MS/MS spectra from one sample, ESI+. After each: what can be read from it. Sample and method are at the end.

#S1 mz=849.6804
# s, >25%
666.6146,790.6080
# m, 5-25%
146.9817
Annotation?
Lipid SM 43:2;O2 (C48H95N2O6P, [M+Na]+); chains and positions are not fixed. Retention time: 1413 s.

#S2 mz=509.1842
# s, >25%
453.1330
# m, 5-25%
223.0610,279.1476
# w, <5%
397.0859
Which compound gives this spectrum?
Level 4: C24H23F2N8O3+. Retention time: 737 s.

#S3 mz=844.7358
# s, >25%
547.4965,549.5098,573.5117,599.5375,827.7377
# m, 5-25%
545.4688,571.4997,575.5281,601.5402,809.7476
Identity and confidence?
The ion is C53H98NO6+. Retention time: 1612 s.

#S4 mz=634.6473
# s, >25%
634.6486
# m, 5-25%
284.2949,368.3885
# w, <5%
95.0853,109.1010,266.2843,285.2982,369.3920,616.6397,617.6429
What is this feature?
The ion is C42H84NO2+. Class: Sphingolipids. Retention time: 1539 s.

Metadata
Organism or sample type: Homo sapiens
MS platform: LTQ Velos ETD
Method: LC-MS/MS lipidomics, positive mode
Material: blood plasma
Dataset: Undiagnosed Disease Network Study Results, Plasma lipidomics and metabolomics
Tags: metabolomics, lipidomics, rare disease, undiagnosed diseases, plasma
